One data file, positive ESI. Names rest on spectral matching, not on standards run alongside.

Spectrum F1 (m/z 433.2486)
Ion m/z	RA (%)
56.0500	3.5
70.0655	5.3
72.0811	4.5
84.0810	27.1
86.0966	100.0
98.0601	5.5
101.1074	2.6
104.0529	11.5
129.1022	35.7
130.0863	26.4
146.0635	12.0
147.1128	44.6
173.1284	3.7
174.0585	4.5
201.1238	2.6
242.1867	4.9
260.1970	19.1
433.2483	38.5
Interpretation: Ion C19H37N4O5S+, likely [M+H]+ of C19H36N4O5S; structure open. RT = 2.4 min.
Peak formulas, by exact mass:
- 70.0655: C4H8N+
- 72.0811: C4H10N+
- 84.0810: C5H10N+
- 86.0966: C5H12N+
- 98.0601: C5H8NO+
- 104.0529: C4H10NS+
- 129.1022: C6H13N2O+
- 130.0863: C6H12NO2+
- 146.0635: C6H12NOS+
- 147.1128: C6H15N2O2+
- 174.0585: C7H12NO2S+
- 242.1867: C12H24N3O2+
- 260.1970: C12H26N3O3+
- 433.2483: C19H37N4O5S+ precursor

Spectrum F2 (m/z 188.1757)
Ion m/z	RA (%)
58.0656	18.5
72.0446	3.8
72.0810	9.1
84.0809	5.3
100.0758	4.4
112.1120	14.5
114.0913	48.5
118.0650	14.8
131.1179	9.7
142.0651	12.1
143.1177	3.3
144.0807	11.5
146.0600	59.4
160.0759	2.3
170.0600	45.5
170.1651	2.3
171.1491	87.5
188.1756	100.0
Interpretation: Ion formula C9H22N3O+; adduct and structure open. Class: Carboximidic acids and derivatives. RT = 2.3 min.
Peak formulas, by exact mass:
- 58.0656: C3H8N+
- 72.0446: C3H6NO+
- 72.0810: C4H10N+
- 84.0809: C5H10N+
- 100.0758: C5H10NO+
- 112.1120: C7H14N+
- 114.0913: C6H12NO+
- 131.1179: C6H15N2O+
- 171.1491: C9H19N2O+
- 188.1756: C9H22N3O+ precursor

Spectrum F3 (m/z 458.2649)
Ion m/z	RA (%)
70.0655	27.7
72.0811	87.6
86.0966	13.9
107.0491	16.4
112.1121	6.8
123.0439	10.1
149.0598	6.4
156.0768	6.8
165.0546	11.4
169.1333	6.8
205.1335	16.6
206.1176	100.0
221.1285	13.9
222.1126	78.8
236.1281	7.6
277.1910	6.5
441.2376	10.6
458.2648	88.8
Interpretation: Ion C25H36N3O5+, likely [M+H]+ of C25H35N3O5; structure open. RT = 2.6 min.
Peak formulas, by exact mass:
- 70.0655: C4H8N+
- 72.0811: C4H10N+
- 86.0966: C5H12N+
- 107.0491: C7H7O+
- 112.1121: C7H14N+
- 123.0439: C7H7O2+
- 149.0598: C9H9O2+
- 156.0768: C6H10N3O2+
- 165.0546: C9H9O3+
- 169.1333: C9H17N2O+
- 205.1335: C12H17N2O+
- 206.1176: C12H16NO2+
- 221.1285: C12H17N2O2+
- 222.1126: C12H16NO3+
- 236.1281: C13H18NO3+
- 277.1910: C16H25N2O2+
- 441.2376: C25H33N2O5+
- 458.2648: C25H36N3O5+ precursor
Candidates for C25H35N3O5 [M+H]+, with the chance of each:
- NCCCCN(CCCNC(=O)CCc1ccc(O)cc1)C(=O)CCc1ccc(O)c(O)c1 (in silico), p=0.10
- NCCCCN(CCCNC(=O)CCc1ccc(O)c(O)c1)C(=O)CCc1ccc(O)cc1 (in silico), p=0.06
- other, p=0.84

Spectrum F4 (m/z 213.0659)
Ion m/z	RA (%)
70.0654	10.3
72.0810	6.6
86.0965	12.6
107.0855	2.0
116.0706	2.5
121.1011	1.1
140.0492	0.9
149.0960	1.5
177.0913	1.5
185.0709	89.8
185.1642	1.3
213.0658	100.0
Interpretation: Ion C12H9N2O2+, likely [M+H]+ of C12H8N2O2; structure open. RT = 2.3 min.
Peak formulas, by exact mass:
- 185.0709: C11H9N2O+
- 213.0658: C12H9N2O2+ precursor
Candidates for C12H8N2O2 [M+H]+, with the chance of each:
- 9H-pyrido[3,4-b]indole-3-carboxylic acid, O=C(O)c1cc2c(cn1)[nH]c1ccccc12, p=0.30
- 9H-Pyrido[3,4-b]indole-1-carboxylic acid, O=C(O)c1nccc2c1[nH]c1ccccc12, p=0.05
- other, p=0.65

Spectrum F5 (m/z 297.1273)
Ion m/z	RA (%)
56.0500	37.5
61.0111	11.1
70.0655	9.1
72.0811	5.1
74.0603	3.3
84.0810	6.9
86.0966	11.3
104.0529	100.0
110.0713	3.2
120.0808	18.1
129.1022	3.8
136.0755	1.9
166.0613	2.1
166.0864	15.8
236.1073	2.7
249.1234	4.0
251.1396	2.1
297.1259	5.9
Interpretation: [M+H]+, C14H20N2O3S, OC(=O)C(Cc1ccccc1)NC(=O)C(N)CCSC, H-Met-Phe-OH [level 2]. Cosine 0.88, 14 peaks. RT = 2.5 min.
Peak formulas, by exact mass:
- 56.0500: C3H6N+
- 61.0111: C2H5S+
- 70.0655: C4H8N+
- 72.0811: C4H10N+
- 74.0603: C3H8NO+
- 84.0810: C5H10N+
- 86.0966: C5H12N+
- 104.0529: C4H10NS+ from *C(N)CCSC
- 120.0808: C8H10N+ phenylalanine immonium
- 166.0864: C9H12NO2+ from *NC(Cc1ccccc1)C(=O)O
- 249.1234: C13H17N2O3+
- 297.1259: C14H21N2O3S+ precursor

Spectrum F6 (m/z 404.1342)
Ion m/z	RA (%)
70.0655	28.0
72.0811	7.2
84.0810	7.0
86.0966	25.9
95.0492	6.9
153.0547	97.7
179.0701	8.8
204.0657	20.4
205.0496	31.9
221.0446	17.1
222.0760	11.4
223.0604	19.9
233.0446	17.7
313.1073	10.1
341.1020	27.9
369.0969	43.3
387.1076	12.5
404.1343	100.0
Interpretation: Tentative composition C20H22NO8+. RT = 2.6 min.
Peak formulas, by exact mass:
- 70.0655: C4H8N+
- 72.0811: C4H10N+
- 84.0810: C5H10N+
- 86.0966: C5H12N+
- 95.0492: C6H7O+
- 153.0547: C8H9O3+
- 179.0701: C10H11O3+
- 204.0657: C11H10NO3+
- 205.0496: C11H9O4+
- 221.0446: C11H9O5+
- 222.0760: C11H12NO4+
- 223.0604: C11H11O5+
- 233.0446: C12H9O5+
- 313.1073: C18H17O5+
- 341.1020: C19H17O6+
- 369.0969: C20H17O7+
- 387.1076: C20H19O8+
- 404.1343: C20H22NO8+ precursor

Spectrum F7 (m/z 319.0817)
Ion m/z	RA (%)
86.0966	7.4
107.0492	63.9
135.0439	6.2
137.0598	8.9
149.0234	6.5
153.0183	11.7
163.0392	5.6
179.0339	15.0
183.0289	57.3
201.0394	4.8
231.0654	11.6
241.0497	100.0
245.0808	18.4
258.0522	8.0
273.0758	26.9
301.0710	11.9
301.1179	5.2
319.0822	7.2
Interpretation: Ion C16H15O7+, likely [M+H]+ of C16H14O7; structure open. RT = 2.4 min.
Peak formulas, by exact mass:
- 107.0492: C7H7O+
- 135.0439: C8H7O2+
- 137.0598: C8H9O2+
- 149.0234: C8H5O3+
- 153.0183: C7H5O4+
- 163.0392: C9H7O3+
- 179.0339: C9H7O4+
- 183.0289: C8H7O5+
- 201.0394: C8H9O6+
- 231.0654: C13H11O4+
- 241.0497: C14H9O4+
- 245.0808: C14H13O4+
- 273.0758: C15H13O5+
- 301.0710: C16H13O6+
- 319.0822: C16H15O7+ precursor
Candidates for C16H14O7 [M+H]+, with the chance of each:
- COc1c(O)cc2c(c1O)C(=O)C(O)C(c1ccc(O)cc1)O2, p=0.30
- other, p=0.70

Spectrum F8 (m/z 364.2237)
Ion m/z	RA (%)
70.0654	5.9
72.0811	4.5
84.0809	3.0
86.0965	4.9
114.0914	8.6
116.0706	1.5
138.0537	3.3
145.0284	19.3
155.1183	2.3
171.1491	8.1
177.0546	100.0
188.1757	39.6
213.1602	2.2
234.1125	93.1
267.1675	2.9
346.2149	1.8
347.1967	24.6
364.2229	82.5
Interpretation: Ion C19H30N3O4+, likely [M+H]+ of C19H29N3O4; structure open. RT = 2.4 min.
Peak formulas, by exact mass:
- 70.0654: C4H8N+
- 72.0811: C4H10N+
- 86.0965: C5H12N+
- 114.0914: C6H12NO+
- 145.0284: C9H5O2+
- 171.1491: C9H19N2O+
- 177.0546: C10H9O3+
- 188.1757: C9H22N3O+
- 234.1125: C13H16NO3+
- 347.1967: C19H27N2O4+
- 364.2229: C19H30N3O4+ precursor
Candidates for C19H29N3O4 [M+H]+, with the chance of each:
- COc1cc(C=CC(=O)NCCCNCCCCNC(C)=O)ccc1O (in silico), p=0.12
- COc1cc(C=CC(=O)NCCCCNCCCNC(C)=O)ccc1O (in silico), p=0.06
- other, p=0.82

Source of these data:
Source given for the study: environmental samples
Acquired on: Q Exactive
Preparation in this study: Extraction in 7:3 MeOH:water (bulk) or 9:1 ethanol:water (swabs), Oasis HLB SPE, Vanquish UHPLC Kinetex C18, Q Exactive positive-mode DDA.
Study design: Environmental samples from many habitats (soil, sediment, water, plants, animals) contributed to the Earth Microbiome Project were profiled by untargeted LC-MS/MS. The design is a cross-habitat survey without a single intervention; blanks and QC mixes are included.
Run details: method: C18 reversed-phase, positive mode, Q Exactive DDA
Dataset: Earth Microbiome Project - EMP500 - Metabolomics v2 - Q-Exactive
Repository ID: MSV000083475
